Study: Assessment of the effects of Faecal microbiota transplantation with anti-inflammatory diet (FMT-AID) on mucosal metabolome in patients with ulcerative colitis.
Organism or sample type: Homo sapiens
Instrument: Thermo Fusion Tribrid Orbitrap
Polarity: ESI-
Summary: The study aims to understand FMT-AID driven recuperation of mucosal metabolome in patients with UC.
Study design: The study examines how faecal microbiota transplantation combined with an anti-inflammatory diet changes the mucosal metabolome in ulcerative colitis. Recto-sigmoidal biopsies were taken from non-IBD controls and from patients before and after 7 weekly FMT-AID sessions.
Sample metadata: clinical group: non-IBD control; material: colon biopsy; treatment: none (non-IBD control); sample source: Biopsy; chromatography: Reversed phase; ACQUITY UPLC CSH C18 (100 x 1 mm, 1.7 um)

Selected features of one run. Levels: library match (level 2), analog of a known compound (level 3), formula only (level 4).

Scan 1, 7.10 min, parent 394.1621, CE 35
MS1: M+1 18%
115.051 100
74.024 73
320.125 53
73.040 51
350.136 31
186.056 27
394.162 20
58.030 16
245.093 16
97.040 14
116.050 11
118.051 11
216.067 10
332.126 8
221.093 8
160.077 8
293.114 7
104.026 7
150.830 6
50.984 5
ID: The ion is C18H24N3O7-. Likely class: Polypeptides.
Peak formulas, by exact mass: 58.030 = C2H4NO-; 73.040 = C2H5N2O-; 74.024 = C2H4NO2-; 97.040 = C4H5N2O-; 115.051 = C4H7N2O2-; 116.050 = C8H6N-; 118.051 = C4H8NO3-; 160.077 = C10H10NO-; 186.056 = C11H8NO2-; 216.067 = C12H10NO3-; 221.093 = C11H13N2O3-; 245.093 = C13H13N2O3-; 293.114 = C14H17N2O5-; 320.125 = C15H18N3O5- (loss of C3H6O2); 350.136 = C16H20N3O6- (loss of C2H4O); 394.162 = C18H24N3O7- precursor

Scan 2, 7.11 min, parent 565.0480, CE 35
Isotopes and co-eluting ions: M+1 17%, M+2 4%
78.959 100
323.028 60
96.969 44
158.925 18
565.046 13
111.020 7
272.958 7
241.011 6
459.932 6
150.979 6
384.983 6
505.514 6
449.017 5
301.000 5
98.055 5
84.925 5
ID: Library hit: Uridine diphosphate glucose; C15H24N2O17P2; [M-H]-; O=c1nc(O)ccn1C1OC(COP(=O)(O)OP(=O)(O)OC2OC(CO)C(O)C(O)C2O)C(O)C1O. No standard was run, so an isomer is possible.
Peak formulas, by exact mass: 78.959 = O3P-; 96.969 = H2O4P-; 111.020 = C4H3N2O2-; 150.979 = C3H4O5P-; 241.011 = C6H10O8P-; 323.028 = C9H12N2O9P-; 384.983 = C9H11N2O11P2-; 565.046 = C15H23N2O17P2- precursor

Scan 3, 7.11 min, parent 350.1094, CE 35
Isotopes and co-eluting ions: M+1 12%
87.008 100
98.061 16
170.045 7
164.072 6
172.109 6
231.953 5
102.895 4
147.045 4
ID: C13H20NO10-; most likely C13H21NO10 as [M-H]-. No structure assigned.
Peak formulas, by exact mass: 87.008 = C3H3O3-; 98.061 = C5H8NO-; 147.045 = C9H7O2-; 164.072 = C9H10NO2-; 170.045 = C7H8NO4-
Candidates for C13H21NO10 [M-H]-, with the chance of each: N-Acetyl-9-O-acetylneuraminic acid, CC(=O)NC1C(O)CC(O)(C(=O)O)OC1C(O)C(O)COC(C)=O: 0.47; 7-O-Acetyl-N-acetylneuraminic acid, CC(=O)NC1C(O)CC(O)(C(=O)O)OC1C(OC(C)=O)C(O)CO: 0.10; CC(=O)NC(C(O)CC(=O)C(=O)O)C(O)C(O)C(O)COC(C)=O: 0.05; CC(=O)NC1C(O)CC(O)(C(=O)O)OC1C(O)C(CO)OC(C)=O: 0.04; CC(=O)NC1C(OC(C)=O)CC(O)(C(=O)O)OC1C(O)C(O)CO: 0.03; none of these: 0.31

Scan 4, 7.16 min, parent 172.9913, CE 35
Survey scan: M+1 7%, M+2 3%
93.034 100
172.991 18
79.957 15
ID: C6H5O4S-; most likely C6H6O4S as [M-H]-. No structure assigned.
Peak formulas, by exact mass: 93.034 = C6H5O- (loss of SO3); 172.991 = C6H5O4S- precursor
Candidates for C6H6O4S [M-H]-, with the chance of each: O-phenolsulfonic acid, O=S(=O)(O)c1ccccc1O: 0.16; Phenylsulfate, O=S(=O)(O)Oc1ccccc1: 0.12; Phenolsulfonic acid, O=S(=O)(O)c1ccc(O)cc1: 0.09; m-Phenolsulfonic acid, O=S(=O)(O)c1cccc(O)c1: 0.08; none of these: 0.55

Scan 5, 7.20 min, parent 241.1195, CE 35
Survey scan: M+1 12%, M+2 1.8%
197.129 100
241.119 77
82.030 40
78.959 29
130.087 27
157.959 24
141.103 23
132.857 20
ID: C11H17N2O4-; most likely C11H18N2O4 as [M-H]-. No structure assigned. Likely class: Carboxylic acids and derivatives.
Peak formulas, by exact mass: 82.030 = C4H4NO-; 130.087 = C6H12NO2-; 141.103 = C7H13N2O-; 197.129 = C10H17N2O2- (loss of CO2); 241.119 = C11H17N2O4- precursor
Candidates for C11H18N2O4 [M-H]-, with the chance of each: Pyroglutamylleucine, CC(C)CC(NC(=O)C1CCC(=O)N1)C(=O)O: 0.29; PyroglutamylIsoleucine, CCC(C)C(NC(=O)C1CCC(=O)N1)C(=O)O: 0.11; none of these: 0.60

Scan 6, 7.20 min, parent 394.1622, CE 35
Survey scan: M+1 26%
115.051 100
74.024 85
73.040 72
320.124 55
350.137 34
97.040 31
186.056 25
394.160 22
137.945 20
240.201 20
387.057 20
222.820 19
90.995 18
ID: The ion is C18H24N3O7-.
Peak formulas, by exact mass: 73.040 = C2H5N2O-; 74.024 = C2H4NO2-; 97.040 = C4H5N2O-; 115.051 = C4H7N2O2-; 186.056 = C11H8NO2-; 320.124 = C15H18N3O5- (loss of C3H6O2); 394.160 = C18H24N3O7- precursor

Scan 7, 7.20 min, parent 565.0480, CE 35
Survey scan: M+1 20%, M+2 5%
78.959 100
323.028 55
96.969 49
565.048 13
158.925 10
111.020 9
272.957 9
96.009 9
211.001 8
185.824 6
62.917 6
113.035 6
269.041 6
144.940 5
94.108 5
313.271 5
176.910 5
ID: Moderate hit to Uridine diphosphate glucose, O=c1nc(O)ccn1C1OC(COP(=O)(O)OP(=O)(O)OC2OC(CO)C(O)C(O)C2O)C(O)C1O; C15H24N2O17P2 as [M-H]-. The formula is firmer than the structure.
Peak formulas, by exact mass: 78.959 = O3P-; 96.969 = H2O4P-; 111.020 = C4H3N2O2-; 211.001 = C5H8O7P-; 323.028 = C9H12N2O9P-; 565.048 = C15H23N2O17P2- precursor

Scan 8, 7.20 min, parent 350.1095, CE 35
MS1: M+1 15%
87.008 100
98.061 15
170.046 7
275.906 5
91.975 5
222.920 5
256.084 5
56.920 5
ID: C13H20NO10-; most likely C13H21NO10 as [M-H]-. No structure assigned. Likely class: Organooxygen compounds.
Peak formulas, by exact mass: 87.008 = C3H3O3-; 98.061 = C5H8NO-; 170.046 = C7H8NO4-
Candidates for C13H21NO10 [M-H]-, with the chance of each: N-Acetyl-9-O-acetylneuraminic acid, CC(=O)NC1C(O)CC(O)(C(=O)O)OC1C(O)C(O)COC(C)=O: 0.49; 7-O-Acetyl-N-acetylneuraminic acid, CC(=O)NC1C(O)CC(O)(C(=O)O)OC1C(OC(C)=O)C(O)CO: 0.11; CC(=O)NC1C(OC(C)=O)CC(O)(C(=O)O)OC1C(O)C(O)CO: 0.06; CC(=O)NC1C(O)CC(O)(C(=O)O)OC1C(O)C(CO)OC(C)=O: 0.04; none of these: 0.30
